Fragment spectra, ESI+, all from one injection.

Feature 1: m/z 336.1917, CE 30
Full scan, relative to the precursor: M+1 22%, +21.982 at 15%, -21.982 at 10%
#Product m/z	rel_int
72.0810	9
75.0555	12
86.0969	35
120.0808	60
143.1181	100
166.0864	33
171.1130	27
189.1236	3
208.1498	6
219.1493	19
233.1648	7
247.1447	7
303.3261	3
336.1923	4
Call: Ion C17H26N3O4+, likely [M+H]+ of C17H25N3O4; structure open. Observed at 4.4 min.
Ranked candidates for C17H25N3O4 [M+H]+: Gly-Leu-Phe, CC(C)CC(NC(=O)CN)C(=O)NC(Cc1ccccc1)C(=O)O: 20%; Leu-Gly-Phe, CC(C)CC(N)C(=O)NCC(=O)NC(Cc1ccccc1)C(=O)O: 5%; Val-Ala-Phe, CC(NC(=O)C(N)C(C)C)C(=O)NC(Cc1ccccc1)C(=O)O: 4%; something else: 71%
Annotated peaks: 72.0810 = C4H10N+; 75.0555 = C2H7N2O+; 86.0969 = C5H12N+; 120.0808 = C8H10N+; 143.1181 = C7H15N2O+ loss of C10H11NO3; 166.0864 = C9H12NO2+ loss of C8H14N2O2; 171.1130 = C8H15N2O2+ loss of C9H11NO2; 219.1493 = C13H19N2O+ loss of C4H7NO3; 233.1648 = C14H21N2O+ loss of C3H5NO3; 247.1447 = C14H19N2O2+ loss of C3H7NO2; 336.1923 = C17H26N3O4+ (precursor)

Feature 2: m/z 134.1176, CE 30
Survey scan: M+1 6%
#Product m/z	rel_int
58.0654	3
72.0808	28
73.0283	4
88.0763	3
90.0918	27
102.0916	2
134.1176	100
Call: Composition C6H16NO2+; not identified further. Class: Organonitrogen compounds. Observed at 4.4 min.
Annotated peaks: 58.0654 = C3H8N+ loss of C3H8O2; 72.0808 = C4H10N+ loss of C2H6O2; 73.0283 = C3H5O2+ loss of C3H11N; 88.0763 = C4H10NO+ loss of C2H6O; 90.0918 = C4H12NO+ loss of C2H4O; 102.0916 = C5H12NO+ loss of CH4O; 134.1176 = C6H16NO2+ (precursor)

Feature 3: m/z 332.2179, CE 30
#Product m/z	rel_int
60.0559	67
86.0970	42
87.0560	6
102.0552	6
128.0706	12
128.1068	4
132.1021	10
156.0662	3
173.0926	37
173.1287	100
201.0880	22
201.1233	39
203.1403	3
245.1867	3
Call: Ion C15H30N3O5+, likely [M+H]+ of C15H29N3O5; structure open. Class: Carboxylic acids and derivatives. Observed at 4.4 min.
Annotated peaks: 86.0970 = C5H12N+; 87.0560 = C3H7N2O+; 102.0552 = C4H8NO2+; 128.0706 = C6H10NO2+; 132.1021 = C6H14NO2+; 173.0926 = C7H13N2O3+ loss of C8H17NO2; 173.1287 = C8H17N2O2+ loss of C7H13NO3; 201.0880 = C8H13N2O4+ loss of C7H17NO; 201.1233 = C9H17N2O3+ loss of C6H13NO2

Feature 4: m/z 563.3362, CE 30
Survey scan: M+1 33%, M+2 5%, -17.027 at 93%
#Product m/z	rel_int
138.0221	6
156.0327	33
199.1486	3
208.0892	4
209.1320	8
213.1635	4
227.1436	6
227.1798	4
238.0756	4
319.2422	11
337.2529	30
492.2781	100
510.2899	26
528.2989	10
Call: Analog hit: Cys-CA | CC(CCC(=O)NC(CS)C(=O)O)C1CCC2C3C(O)CC4CC(O)CCC4(C)C3CC(O)C12C | [M+NH4]+ | delta +34.0055 | +H2O2. 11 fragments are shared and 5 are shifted. Likely C27H47NO8S, observed as [M+NH4]+. Probably two hydroxyls across a double bond; the site is not known. Treat the relationship as a lead only. Observed at 4.4 min.
Annotated peaks: 156.0327 = C3H10NO4S+; 199.1486 = C15H19+; 213.1635 = C16H21+; 227.1436 = C16H19O+; 492.2781 = C27H42NO5S+ loss of H9NO3; 510.2899 = C27H44NO6S+ loss of 2 H2O + NH3; 528.2989 = C27H46NO7S+ loss of H2O + NH3

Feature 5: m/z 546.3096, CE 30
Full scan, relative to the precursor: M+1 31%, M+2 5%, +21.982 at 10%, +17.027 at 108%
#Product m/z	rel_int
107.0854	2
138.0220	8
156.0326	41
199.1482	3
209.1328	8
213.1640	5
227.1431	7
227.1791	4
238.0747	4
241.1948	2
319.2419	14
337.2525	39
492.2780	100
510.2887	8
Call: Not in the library, but it fragments like a known compound (CC(CCC(=O)NC(CS(=O)(=O)O)C(=O)O)C1CCC2C3C(O)CC4CC(O)CCC4(C)C3CC(O)C12C) offset by -13.9793 = +H2 -O. 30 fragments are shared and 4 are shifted. Likely C27H47NO8S, observed as [M+H]+. Probably a carbonyl reduced to CH2; the site is not known. Treat the relationship as a lead only. Observed at 4.4 min.
Annotated peaks: 107.0854 = C8H11+; 156.0326 = C3H10NO4S+; 199.1482 = C15H19+; 209.1328 = C16H17+; 213.1640 = C16H21+; 227.1431 = C16H19O+; 227.1791 = C17H23+; 238.0747 = C8H16NO5S+; 241.1948 = C18H25+; 319.2419 = C24H31+; 337.2525 = C24H33O+; 492.2780 = C27H42NO5S+ loss of 3 H2O; 510.2887 = C27H44NO6S+ loss of 2 H2O

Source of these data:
Acquired on: Thermo Q Exactive HF hybrid Orbitrap
Run type: pooled QC
This injection: material: Feces; chromatography: HILIC; XBridge BEH Amide (100 x 2.1mm,2.5um)
Title: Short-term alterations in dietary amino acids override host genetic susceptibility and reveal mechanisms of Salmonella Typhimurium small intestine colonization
